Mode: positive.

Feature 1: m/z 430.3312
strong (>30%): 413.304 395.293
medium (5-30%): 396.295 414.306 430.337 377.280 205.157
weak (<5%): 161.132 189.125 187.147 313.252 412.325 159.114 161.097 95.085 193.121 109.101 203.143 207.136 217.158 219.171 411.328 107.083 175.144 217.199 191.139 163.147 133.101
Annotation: C27H44NO3+; most likely C27H40O3 as [M+NH4]+. No structure assigned. (p = 0.96). Observed at 508 s.
Assigned peaks: 187.147 C14H19+; 205.157 C14H21O+; 313.252 C22H33O+; 377.280 C27H37O+ (2 H2O + NH3 lost); 395.293 C27H39O2+ (H2O + NH3 lost); 413.304 C27H41O3+ (NH3 lost)

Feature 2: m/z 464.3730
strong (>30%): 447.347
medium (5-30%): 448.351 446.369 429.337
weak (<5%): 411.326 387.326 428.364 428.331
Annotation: Ion formula probably C28H50NO4+. (p = 0.78). Observed at 515 s.
Assigned peaks: 411.326 C28H43O2+ (2 H2O + NH3 lost); 429.337 C28H45O3+ (H2O + NH3 lost); 447.347 C28H47O4+ (NH3 lost)

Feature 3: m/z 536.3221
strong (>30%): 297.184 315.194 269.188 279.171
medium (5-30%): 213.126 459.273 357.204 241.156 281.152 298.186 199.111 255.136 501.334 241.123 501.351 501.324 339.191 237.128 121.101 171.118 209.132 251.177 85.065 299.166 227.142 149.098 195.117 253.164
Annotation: C29H46NO8+; most likely C29H42O8 as [M+NH4]+. No structure assigned. (p = 0.98). Observed at 518 s.
Assigned peaks: 85.065 C5H9O+; 171.118 C13H15+; 195.117 C15H15+; 199.111 C14H15O+; 209.132 C16H17+; 213.126 C15H17O+; 227.142 C16H19O+; 237.128 C17H17O+; 241.123 C16H17O2+; 241.156 C17H21O+; 251.177 C19H23+; 253.164 C11H25O6+; 255.136 C17H19O2+; 269.188 C19H25O+; 279.171 C20H23O+; 281.152 C19H21O2+; 297.184 C20H25O2+; 299.166 C19H23O3+; 315.194 C20H27O3+; 357.204 C22H29O4+; 459.273 C27H39O6+ (C2H7NO2 lost)

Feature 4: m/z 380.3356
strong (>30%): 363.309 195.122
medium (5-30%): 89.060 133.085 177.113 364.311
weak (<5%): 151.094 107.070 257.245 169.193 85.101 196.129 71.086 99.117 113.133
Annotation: [M+NH4]+ of C20H42O5: 3,6,9,12-Tetraoxatetracosan-1-ol, CCCCCCCCCCCCOCCOCCOCCOCCO, or an isomer much like it. Likely class: Organooxygen compounds. (p = 0.94). Observed at 515 s.
Assigned peaks: 107.070 C4H11O3+; 151.094 C6H15O4+; 195.122 C8H19O5+; 363.309 C20H43O5+ (NH3 lost)
Candidates for C20H42O5 [M+NH4]+, with the chance of each: 3,6,9,12-Tetraoxatetracosan-1-ol, CCCCCCCCCCCCOCCOCCOCCOCCO 41%; not listed 59%

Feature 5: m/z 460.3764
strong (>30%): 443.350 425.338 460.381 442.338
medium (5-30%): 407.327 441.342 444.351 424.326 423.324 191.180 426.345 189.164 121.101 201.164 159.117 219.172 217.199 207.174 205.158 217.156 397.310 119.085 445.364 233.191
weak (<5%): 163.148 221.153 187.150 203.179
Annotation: C29H50NO3+; most likely C29H46O3 as [M+NH4]+. No structure assigned. (p = 0.95). Observed at 514 s.
Assigned peaks: 119.085 C9H11+; 159.117 C12H15+; 187.150 C14H19+; 201.164 C15H21+; 205.158 C14H21O+; 207.174 C14H23O+; 217.156 C15H21O+; 219.172 C15H23O+; 221.153 C14H21O2+; 233.191 C16H25O+; 397.310 C27H41O2+ (C2H9NO lost); 407.327 C29H43O+ (2 H2O + NH3 lost); 425.338 C29H45O2+ (H2O + NH3 lost); 443.350 C29H47O3+ (NH3 lost); 460.381 C29H50NO3+ precursor

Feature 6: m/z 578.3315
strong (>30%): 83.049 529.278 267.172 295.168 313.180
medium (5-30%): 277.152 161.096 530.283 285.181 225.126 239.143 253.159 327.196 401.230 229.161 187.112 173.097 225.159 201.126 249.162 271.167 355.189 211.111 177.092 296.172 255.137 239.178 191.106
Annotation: Ion formula C31H48NO9+; adduct and structure open. Likely class: Prenol lipids. (p = 0.99). Observed at 512 s.
Assigned peaks: 83.049 C5H7O+; 161.096 C11H13O+; 173.097 C12H13O+; 177.092 C11H13O2+; 187.112 C13H15O+; 191.106 C12H15O2+; 201.126 C14H17O+; 211.111 C15H15O+; 225.126 C16H17O+; 239.143 C17H19O+; 239.178 C18H23+; 249.162 C19H21+; 253.159 C18H21O+; 255.137 C17H19O2+; 267.172 C19H23O+; 271.167 C18H23O2+; 285.181 C19H25O2+; 295.168 C20H23O2+; 313.180 C20H25O3+; 327.196 C21H27O3+; 355.189 C22H27O4+; 401.230 C24H33O5+; 529.278 C30H41O8+ (CH7NO lost)

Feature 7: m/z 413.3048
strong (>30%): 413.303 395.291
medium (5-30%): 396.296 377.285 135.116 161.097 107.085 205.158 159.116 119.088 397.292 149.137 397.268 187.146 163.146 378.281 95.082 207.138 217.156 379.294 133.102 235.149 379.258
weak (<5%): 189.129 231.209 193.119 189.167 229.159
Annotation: Ion formula C27H41O3+; adduct and structure open. (p = 0.94). Observed at 506 s.
Assigned peaks: 107.085 C8H11+; 133.102 C10H13+; 159.116 C12H15+; 161.097 C11H13O+; 187.146 C14H19+; 189.129 C13H17O+; 205.158 C14H21O+; 207.138 C13H19O2+; 217.156 C15H21O+; 229.159 C16H21O+; 231.209 C17H27+; 377.285 C27H37O+ (2 H2O lost); 395.291 C27H39O2+ (H2O lost); 413.303 C27H41O3+ precursor

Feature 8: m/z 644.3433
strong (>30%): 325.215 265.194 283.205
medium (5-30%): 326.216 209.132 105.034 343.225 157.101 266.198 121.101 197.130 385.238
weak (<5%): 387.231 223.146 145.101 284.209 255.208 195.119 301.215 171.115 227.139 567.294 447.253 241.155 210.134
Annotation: C35H50NO10+; most likely C35H46O10 as [M+NH4]+. No structure assigned. (p = 0.92). Observed at 505 s.
Assigned peaks: 105.034 C7H5O+; 145.101 C11H13+; 157.101 C12H13+; 197.130 C15H17+; 209.132 C16H17+; 223.146 C17H19+; 265.194 C20H25+; 283.205 C20H27O+; 325.215 C22H29O2+; 343.225 C22H31O3+; 387.231 C27H31O2+

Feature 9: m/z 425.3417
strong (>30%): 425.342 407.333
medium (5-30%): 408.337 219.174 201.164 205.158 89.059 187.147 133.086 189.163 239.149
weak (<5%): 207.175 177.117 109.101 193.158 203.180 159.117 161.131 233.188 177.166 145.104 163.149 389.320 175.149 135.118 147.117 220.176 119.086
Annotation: Ion formula C29H45O2+; adduct and structure open. (p = 1.00). Observed at 518 s.
Assigned peaks: 109.101 C8H13+; 119.086 C9H11+; 147.117 C11H15+; 159.117 C12H15+; 175.149 C13H19+; 187.147 C14H19+; 193.158 C13H21O+; 201.164 C15H21+; 205.158 C14H21O+; 207.175 C14H23O+; 219.174 C15H23O+; 233.188 C16H25O+; 389.320 C29H41+ (2 H2O lost); 407.333 C29H43O+ (H2O lost); 425.342 C29H45O2+ precursor

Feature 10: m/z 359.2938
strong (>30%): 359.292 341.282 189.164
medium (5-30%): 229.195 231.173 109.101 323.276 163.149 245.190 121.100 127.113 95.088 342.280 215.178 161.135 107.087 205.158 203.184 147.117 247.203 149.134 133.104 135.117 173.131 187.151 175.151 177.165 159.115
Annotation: Ion formula C24H39O2+; adduct and structure open. (p = 1.00). Observed at 513 s.
Assigned peaks: 107.087 C8H11+; 109.101 C8H13+; 127.113 C8H15O+; 147.117 C11H15+; 159.115 C12H15+; 173.131 C13H17+; 177.165 C13H21+; 205.158 C14H21O+; 215.178 C16H23+; 229.195 C17H25+; 231.173 C16H23O+; 245.190 C17H25O+; 247.203 C17H27O+; 323.276 C24H35+ (2 H2O lost); 341.282 C24H37O+ (H2O lost); 359.292 C24H39O2+ precursor

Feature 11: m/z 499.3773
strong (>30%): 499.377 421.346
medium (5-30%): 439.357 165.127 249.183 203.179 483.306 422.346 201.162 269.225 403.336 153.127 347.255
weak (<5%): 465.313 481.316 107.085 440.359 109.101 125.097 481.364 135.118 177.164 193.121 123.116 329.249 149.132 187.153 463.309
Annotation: Ion formula C32H51O4+; adduct and structure open. (p = 0.98). Observed at 520 s.
Assigned peaks: 107.085 C8H11+; 109.101 C8H13+; 125.097 C8H13O+; 153.127 C10H17O+; 165.127 C11H17O+; 177.164 C13H21+; 193.121 C12H17O2+; 201.162 C15H21+; 249.183 C16H25O2+; 269.225 C20H29+; 329.249 C22H33O2+; 347.255 C22H35O3+; 403.336 C30H43+ (C2H8O4 lost); 421.346 C30H45O+ (C2H6O3 lost); 439.357 C30H47O2+ (C2H4O2 lost); 481.364 C32H49O3+ (H2O lost); 499.377 C32H51O4+ precursor

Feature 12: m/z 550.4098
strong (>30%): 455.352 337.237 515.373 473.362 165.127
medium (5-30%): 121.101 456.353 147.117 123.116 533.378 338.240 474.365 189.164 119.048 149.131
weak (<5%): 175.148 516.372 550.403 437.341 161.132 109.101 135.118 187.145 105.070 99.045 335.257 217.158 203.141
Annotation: C32H56NO6+; most likely C32H52O6 as [M+NH4]+. No structure assigned. (p = 0.92). Observed at 504 s.
Assigned peaks: 109.101 C8H13+; 119.048 C8H7O+; 147.117 C11H15+; 165.127 C11H17O+; 175.148 C13H19+; 337.237 C20H33O4+; 437.341 C30H45O2+; 455.352 C30H47O3+ (C2H9NO3 lost); 473.362 C30H49O4+ (C2H7NO2 lost); 515.373 C32H51O5+ (H2O + NH3 lost); 516.372 C31H50NO5+ (CH6O lost); 533.378 C32H53O6+ (NH3 lost); 550.403 C32H56NO6+ precursor

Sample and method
Source given for the study: eudicotyledons
Acquired on: Maxis II q-TOF
Preparation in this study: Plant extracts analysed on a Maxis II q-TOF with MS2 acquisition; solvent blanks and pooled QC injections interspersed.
Data set: Various plant parts
